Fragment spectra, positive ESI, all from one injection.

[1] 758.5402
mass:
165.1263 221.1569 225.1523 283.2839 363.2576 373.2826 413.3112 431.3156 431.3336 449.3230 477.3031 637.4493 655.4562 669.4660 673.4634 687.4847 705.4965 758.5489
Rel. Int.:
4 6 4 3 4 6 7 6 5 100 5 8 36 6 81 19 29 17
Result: Unknown. tR 8.9 min.

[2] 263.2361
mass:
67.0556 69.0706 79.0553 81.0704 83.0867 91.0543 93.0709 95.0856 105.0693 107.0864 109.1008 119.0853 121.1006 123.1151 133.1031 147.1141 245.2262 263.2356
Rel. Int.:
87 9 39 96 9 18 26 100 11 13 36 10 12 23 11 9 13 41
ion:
[C5H7+] [C5H9+] [C6H7+] [C6H9+] [C6H11+] [C7H7+] [C7H9+] [C7H11+] [C8H9+] [C8H11+] [C8H13+] [C9H11+] [C9H13+] - - - [C18H29+] [C18H31O+ precursor]
Result: Composition C18H31O+; not identified further. Class: Fatty Acyls. Confidence 1.00. tR 8.3 min.

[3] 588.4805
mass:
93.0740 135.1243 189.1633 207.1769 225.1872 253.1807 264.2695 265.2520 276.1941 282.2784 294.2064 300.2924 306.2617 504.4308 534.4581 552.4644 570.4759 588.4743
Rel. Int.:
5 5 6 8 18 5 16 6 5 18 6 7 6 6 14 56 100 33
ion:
- - [C14H21+] - - [C15H25O3+] [C18H34N+] [C18H33O+] - [C18H36NO+] [C17H28NO3+] [C18H38NO2+] - [C28H58NO6+] - [C33H62NO5+] [C33H64NO6+] -
Result: Likely formula C33H65NO7 ([M+H]+, ion C33H66NO7+). Confidence 0.96. tR 9.0 min.

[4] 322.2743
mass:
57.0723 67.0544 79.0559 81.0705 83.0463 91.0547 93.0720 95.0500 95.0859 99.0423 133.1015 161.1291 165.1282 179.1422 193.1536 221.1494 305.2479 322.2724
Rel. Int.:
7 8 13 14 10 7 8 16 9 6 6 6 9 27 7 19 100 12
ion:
- [C5H7+] - [C6H9+] - [C7H7+] - [C6H7O+] [C7H11+] - [C10H13+] - [C11H17O+] [C12H19O+] - - [C20H33O2+] [C20H36NO2+ precursor]
Result: Composition C20H36NO2+; not identified further. Confidence 1.00. tR 8.5 min.

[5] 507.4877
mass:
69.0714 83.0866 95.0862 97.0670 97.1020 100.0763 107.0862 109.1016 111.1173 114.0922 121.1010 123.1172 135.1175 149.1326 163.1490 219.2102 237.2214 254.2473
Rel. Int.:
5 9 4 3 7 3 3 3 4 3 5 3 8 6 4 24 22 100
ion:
- [C6H11+] [C7H11+] - [C7H13+] - - - - - [C9H13+] - [C10H15+] [C11H17+] - [C16H27+] [C16H29O+] [C16H32NO+]
Result: Composition C32H63N2O2+; not identified further. Confidence 0.91. tR 8.2 min.

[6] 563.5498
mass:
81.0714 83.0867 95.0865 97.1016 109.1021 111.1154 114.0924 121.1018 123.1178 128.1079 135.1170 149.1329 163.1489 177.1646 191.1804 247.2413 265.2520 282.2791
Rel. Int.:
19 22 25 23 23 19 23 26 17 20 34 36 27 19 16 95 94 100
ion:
- [C6H11+] [C7H11+] [C7H13+] [C8H13+] - [C6H12NO+] [C9H13+] [C9H15+] [C7H14NO+] [C10H15+] [C11H17+] [C12H19+] [C13H21+] [C14H23+] [C18H31+] [C18H33O+] [C18H36NO+]
Result: Composition C36H71N2O2+; not identified further. Confidence 1.00. tR 8.8 min.

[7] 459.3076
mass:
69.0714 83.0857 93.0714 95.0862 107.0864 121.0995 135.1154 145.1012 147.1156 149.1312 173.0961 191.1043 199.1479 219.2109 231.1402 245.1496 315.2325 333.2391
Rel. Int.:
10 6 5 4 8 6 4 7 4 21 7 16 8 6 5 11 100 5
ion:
- [C6H11+] - [C7H11+] [C8H11+] - - [C11H13+] - - [C12H13O+] - [C15H19+] [C16H27+] [C15H19O2+] - [C21H31O2+] -
Result: Likely formula C28H42O5 ([M+H]+, ion C28H43O5+). Confidence 0.92. tR 8.3 min.
Candidates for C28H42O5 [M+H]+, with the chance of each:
Chaxine B, CC(C)C(C)C=CC(C)C1CCC2C(=CC(=O)OC3(C)CCC(O)CC3=O)C(=O)CCC21C, p=42%
CC(C)C(C)C=CC(C)C1CCC2C(=CC(=O)OC3CCC(C)(O)C(=O)C3)C(=O)CCC21C, p=21%
other, p=37%

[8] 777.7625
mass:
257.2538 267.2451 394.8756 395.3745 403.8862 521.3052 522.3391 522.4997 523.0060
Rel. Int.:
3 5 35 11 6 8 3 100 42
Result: Not annotated. tR 8.7 min.

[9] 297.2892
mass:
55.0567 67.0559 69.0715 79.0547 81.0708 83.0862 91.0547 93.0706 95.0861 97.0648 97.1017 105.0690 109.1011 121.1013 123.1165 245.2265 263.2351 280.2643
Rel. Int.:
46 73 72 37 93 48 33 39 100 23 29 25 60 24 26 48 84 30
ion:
- - - [C6H7+] [C6H9+] [C6H11+] [C7H7+] [C7H9+] [C7H11+] [C6H9O+] [C7H13+] [C8H9+] [C8H13+] [C9H13+] [C9H15+] - - [C18H34NO+]
Result: Composition C18H37N2O+; not identified further. Another ion of the same compound would help confirm this. Confidence 0.97. tR 8.3 min.

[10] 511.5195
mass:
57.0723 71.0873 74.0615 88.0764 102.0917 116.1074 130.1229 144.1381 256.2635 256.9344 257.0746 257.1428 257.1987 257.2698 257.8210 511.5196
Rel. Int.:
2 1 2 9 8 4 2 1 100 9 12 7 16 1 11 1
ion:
- - - [C4H10NO+] [C5H12NO+] - - - [C16H34NO+] - - - - - - [C32H67N2O2+ precursor]
Result: Composition C32H67N2O2+; not identified further. Confidence 1.00. tR 8.7 min.

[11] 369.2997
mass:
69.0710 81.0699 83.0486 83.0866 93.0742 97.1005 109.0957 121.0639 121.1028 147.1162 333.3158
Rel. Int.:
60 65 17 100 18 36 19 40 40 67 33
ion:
[C5H9+] [C6H9+] [C5H7O+] [C6H11+] - [C7H13+] - [C8H9O+] - [C11H15+] -
Result: Composition C22H41O4+; not identified further. Confidence 0.94. tR 8.6 min.
Candidates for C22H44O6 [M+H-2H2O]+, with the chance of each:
9,10,12,13-tetrahydroxydocosanoic acid, CCCCCCCCCC(O)C(O)CC(O)C(O)CCCCCCCC(=O)O, p=30%
other, p=70%

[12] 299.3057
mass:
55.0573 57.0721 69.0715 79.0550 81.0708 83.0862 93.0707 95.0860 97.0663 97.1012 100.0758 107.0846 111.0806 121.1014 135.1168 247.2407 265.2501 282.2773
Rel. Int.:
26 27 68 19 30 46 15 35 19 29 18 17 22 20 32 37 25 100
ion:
- - - [C6H7+] [C6H9+] [C6H11+] [C7H9+] [C7H11+] [C6H9O+] [C7H13+] [C5H10NO+] [C8H11+] [C7H11O+] [C9H13+] [C10H15+] - - [C18H36NO+]
Result: Likely formula C18H38N2O ([M+H]+, ion C18H39N2O+). Class: Fatty Acyls. Confidence 0.91. tR 8.8 min.

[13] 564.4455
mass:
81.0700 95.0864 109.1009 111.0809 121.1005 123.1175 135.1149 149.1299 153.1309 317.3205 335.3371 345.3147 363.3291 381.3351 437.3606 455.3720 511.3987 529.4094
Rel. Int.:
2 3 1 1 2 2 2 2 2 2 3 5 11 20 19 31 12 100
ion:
- - - - - - - - - - - - - - [C27H49O4+] [C27H51O5+] [C30H55O6+] [C30H57O7+]
Result: Likely formula C30H58O8 ([M+NH4]+, ion C30H62NO8+). Confidence 1.00. tR 8.5 min.
Candidates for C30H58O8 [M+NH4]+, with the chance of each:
bis(2,3-dihydroxypropyl) tetracosanedioate, O=C(CCCCCCCCCCCCCCCCCCCCCCC(=O)OCC(O)CO)OCC(O)CO, p=49%
O=C(CCCCCCCCCCCCCCCCCCCCCCC(=O)OC(CO)CO)OC(CO)CO (in silico), p=3%
other, p=48%

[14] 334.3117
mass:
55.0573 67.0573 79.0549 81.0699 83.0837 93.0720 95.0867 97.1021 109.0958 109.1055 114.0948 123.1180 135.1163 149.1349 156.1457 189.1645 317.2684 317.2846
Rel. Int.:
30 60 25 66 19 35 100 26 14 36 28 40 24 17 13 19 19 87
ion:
- - [C6H7+] [C6H9+] - - [C7H11+] [C7H13+] - - - [C9H15+] [C10H15+] - - [C14H21+] - [C22H37O+]
Result: Composition C22H40NO+; not identified further. Confidence 1.00. tR 9.0 min.

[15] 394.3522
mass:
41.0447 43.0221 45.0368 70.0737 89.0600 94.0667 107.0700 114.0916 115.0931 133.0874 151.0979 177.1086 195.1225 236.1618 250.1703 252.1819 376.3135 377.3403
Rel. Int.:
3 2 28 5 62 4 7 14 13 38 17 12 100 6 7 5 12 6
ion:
- - - - - - [C4H11O3+] - - - [C6H15O4+] - [C8H19O5+] - - [C11H26NO5+] - -
Result: Likely formula C21H44O5 ([M+NH4]+, ion C21H48NO5+). Confidence 0.94. tR 8.3 min.
Candidates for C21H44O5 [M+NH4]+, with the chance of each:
2-[2-[2-(2-tridecoxyethoxy)ethoxy]ethoxy]ethanol, CCCCCCCCCCCCCOCCOCCOCCOCCO, p=13%
2-[2-[2-(2-tridecan-7-yloxyethoxy)ethoxy]ethoxy]ethanol, CCCCCCC(CCCCCC)OCCOCCOCCOCCO, p=6%
CCCCCCCCCCCC(C)OCCOCCOCCOCCO (in silico), p=4%
other, p=77%

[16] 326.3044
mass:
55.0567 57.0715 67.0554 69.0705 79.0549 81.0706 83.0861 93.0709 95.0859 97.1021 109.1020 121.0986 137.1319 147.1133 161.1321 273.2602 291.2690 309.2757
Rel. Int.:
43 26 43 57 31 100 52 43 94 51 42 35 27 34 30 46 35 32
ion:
- - [C5H7+] [C5H9+] [C6H7+] [C6H9+] [C6H11+] [C7H9+] [C7H11+] [C7H13+] [C8H13+] - [C10H17+] - [C12H17+] [C20H33+] [C20H35O+] -
Result: Composition C20H40NO2+; not identified further. Confidence 1.00. tR 8.1 min.

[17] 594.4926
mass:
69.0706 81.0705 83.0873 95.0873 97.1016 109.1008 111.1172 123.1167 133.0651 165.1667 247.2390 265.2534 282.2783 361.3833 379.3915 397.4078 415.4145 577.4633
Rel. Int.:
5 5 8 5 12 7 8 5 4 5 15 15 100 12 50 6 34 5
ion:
[C5H9+] [C6H9+] - - [C7H13+] [C8H13+] [C8H15+] [C9H15+] [C9H9O+] - - [C18H33O+] [C18H36NO+] - - [C26H53O2+] [C26H55O3+] -
Result: Composition C32H68NO8+; not identified further. Confidence 0.98. tR 8.9 min.

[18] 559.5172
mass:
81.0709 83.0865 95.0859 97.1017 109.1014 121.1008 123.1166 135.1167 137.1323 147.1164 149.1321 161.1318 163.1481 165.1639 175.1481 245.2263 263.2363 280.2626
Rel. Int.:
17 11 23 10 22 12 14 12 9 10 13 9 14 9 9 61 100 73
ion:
[C6H9+] [C6H11+] [C7H11+] [C7H13+] [C8H13+] [C9H13+] [C9H15+] [C10H15+] [C10H17+] [C11H15+] [C11H17+] [C12H17+] [C12H19+] [C12H21+] [C13H19+] [C18H29+] [C18H31O+] [C18H34NO+]
Result: Composition C36H67N2O2+; not identified further. Confidence 0.97. tR 8.3 min.

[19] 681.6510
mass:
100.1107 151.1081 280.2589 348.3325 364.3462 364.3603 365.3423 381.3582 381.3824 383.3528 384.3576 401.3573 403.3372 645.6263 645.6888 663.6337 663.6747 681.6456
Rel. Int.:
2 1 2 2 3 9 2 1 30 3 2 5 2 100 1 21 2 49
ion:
- - - - - [C24H46NO+] - - [C24H49N2O+] - - - - [C42H81N2O2+] - - - [C42H85N2O4+ precursor]
Result: Likely formula C42H84N2O4 ([M+H]+, ion C42H85N2O4+). Class: Fatty Acyls. Confidence 0.97. tR 8.5 min.
Candidates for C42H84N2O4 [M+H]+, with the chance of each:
CCCCCCC(O)CCCCCCCCCCC(=O)NCCCCCCNC(=O)CCCCCCCCCCC(O)CCCCCC, p=46%
CCCCCCCCC(O)CCCCCCCCC(=O)NCCCCCCNC(=O)CCCCCCCCC(O)CCCCCCCC, p=5%
other, p=49%

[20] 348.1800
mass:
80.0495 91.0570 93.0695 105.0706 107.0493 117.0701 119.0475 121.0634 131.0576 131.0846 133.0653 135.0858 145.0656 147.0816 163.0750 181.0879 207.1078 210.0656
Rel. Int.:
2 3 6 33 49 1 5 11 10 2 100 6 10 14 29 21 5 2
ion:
- - [C7H9+] [C8H9+] [C7H7O+] - - - - - [C9H9O+] - [C10H9O+] [C10H11O+] [C10H11O2+] - - -
Result: Composition C19H26NO5+; not identified further. Confidence 1.00. tR 8.6 min.

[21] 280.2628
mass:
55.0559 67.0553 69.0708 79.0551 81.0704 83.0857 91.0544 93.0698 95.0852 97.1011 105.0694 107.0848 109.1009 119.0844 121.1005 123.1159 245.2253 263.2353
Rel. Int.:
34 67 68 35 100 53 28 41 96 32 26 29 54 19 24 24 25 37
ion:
- [C5H7+] [C5H9+] [C6H7+] [C6H9+] [C6H11+] [C7H7+] [C7H9+] [C7H11+] [C7H13+] [C8H9+] [C8H11+] [C8H13+] [C9H11+] [C9H13+] [C9H15+] [C18H29+] [C18H31O+]
Result: Composition C18H34NO+; not identified further. Confidence 1.00. tR 8.3 min.

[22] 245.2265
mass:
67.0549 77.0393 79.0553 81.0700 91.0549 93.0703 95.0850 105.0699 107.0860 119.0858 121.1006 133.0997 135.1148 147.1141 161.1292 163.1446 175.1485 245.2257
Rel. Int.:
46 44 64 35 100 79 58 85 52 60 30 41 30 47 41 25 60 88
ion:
[C5H7+] [C6H5+] [C6H7+] [C6H9+] [C7H7+] [C7H9+] [C7H11+] [C8H9+] [C8H11+] [C9H11+] [C9H13+] - - - - - [C13H19+] [C18H29+ precursor]
Result: Composition C18H29+; not identified further. Confidence 1.00. tR 8.4 min.

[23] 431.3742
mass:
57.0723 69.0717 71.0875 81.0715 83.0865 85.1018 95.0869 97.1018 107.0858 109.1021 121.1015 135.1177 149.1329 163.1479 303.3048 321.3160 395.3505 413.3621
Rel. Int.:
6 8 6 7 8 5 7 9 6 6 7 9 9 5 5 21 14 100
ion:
- - - - [C6H11+] [C6H13+] [C7H11+] [C7H13+] [C8H11+] [C8H13+] [C9H13+] [C10H15+] [C11H17+] [C12H19+] [C22H39+] [C22H41O+] [C25H47O3+] [C25H49O4+]
Result: Likely formula C25H50O5 ([M+H]+, ion C25H51O5+). Confidence 1.00. tR 8.6 min.

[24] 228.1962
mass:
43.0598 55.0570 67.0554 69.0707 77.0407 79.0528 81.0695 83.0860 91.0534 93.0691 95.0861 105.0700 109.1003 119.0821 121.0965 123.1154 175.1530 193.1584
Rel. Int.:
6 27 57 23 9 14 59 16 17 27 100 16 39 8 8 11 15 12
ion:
- - [C5H7+] [C5H9+] - - [C6H9+] [C6H11+] [C7H7+] [C7H9+] [C7H11+] [C8H9+] [C8H13+] - - - - [C13H21O+]
Result: Composition C13H26NO2+; not identified further. Confidence 1.00. tR 9.0 min.

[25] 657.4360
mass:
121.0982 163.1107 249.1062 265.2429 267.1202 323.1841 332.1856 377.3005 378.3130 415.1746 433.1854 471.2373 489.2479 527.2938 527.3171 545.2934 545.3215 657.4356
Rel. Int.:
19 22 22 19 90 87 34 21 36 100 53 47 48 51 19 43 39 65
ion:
- [C11H15O+] - - - [C18H27O5+] - - - [C23H27O7+] [C23H29O8+] [C27H35O7+] [C27H37O8+] - - - - [C39H61O8+ precursor]
Result: Composition C39H61O8+; not identified further. Another ion of the same compound would help confirm this. Confidence 0.90. tR 8.3 min.

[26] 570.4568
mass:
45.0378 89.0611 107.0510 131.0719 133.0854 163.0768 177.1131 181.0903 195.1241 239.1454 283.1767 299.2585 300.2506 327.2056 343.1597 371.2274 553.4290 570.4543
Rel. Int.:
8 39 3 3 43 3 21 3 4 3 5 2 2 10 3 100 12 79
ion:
- [C4H9O2+] - - [C6H13O3+] - [C8H17O4+] - - - [C12H27O7+] - - - - [C16H35O9+] [C29H61O9+] [C29H64NO9+ precursor]
Result: Likely formula C29H60O9 ([M+NH4]+, ion C29H64NO9+). Confidence 0.93. tR 8.2 min.
Candidates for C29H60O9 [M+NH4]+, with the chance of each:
CCCCCCCCCCCC(C)OCCOCCOCCOCCOCCOCCOCCOCCO, p=23%
CCCCCCCCCCCCCOCCOCCOCCOCCOCCOCCOCCOCCO, p=6%
CCCCCCC(CCCCCC)OCCOCCOCCOCCOCCOCCOCCOCCO (in silico), p=3%
other, p=68%

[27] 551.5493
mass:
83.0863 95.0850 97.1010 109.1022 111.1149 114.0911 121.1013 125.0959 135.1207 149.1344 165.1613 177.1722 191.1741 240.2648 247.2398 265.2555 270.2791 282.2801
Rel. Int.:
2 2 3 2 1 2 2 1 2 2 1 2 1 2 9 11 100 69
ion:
- - - - - - - - - - - - - - [C13H31N2O2+] - [C17H36NO+] [C18H36NO+]
Result: Composition C35H71N2O2+; not identified further. Confidence 0.99. tR 9.0 min.

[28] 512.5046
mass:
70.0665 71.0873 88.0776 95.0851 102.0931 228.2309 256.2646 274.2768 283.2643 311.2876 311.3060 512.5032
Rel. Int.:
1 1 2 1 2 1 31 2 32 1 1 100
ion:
- - - - - - [C16H34NO+] [C16H36NO2+] [C18H35O2+] - - [C32H66NO3+ precursor]
Result: Composition C32H66NO3+; not identified further. Confidence 0.99. tR 9.0 min.

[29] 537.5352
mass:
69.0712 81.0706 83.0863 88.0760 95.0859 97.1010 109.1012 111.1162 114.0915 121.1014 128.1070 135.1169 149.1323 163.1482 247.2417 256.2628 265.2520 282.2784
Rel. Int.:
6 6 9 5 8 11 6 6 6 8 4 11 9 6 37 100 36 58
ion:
[C5H9+] [C6H9+] [C6H11+] [C4H10NO+] [C7H11+] [C7H13+] [C8H13+] [C8H15+] [C6H12NO+] [C9H13+] [C7H14NO+] [C10H15+] [C11H17+] [C12H19+] [C18H31+] [C16H34NO+] [C18H33O+] [C18H36NO+]
Result: Composition C34H69N2O2+; not identified further. Confidence 0.96. tR 8.7 min.

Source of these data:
Source given for the study: unidentified soil organisms
Instrument: TripleTOF 5600
Method: positive mode, TripleTOF 5600
Material: soil
Data set: Nitrogen deposition soil samples
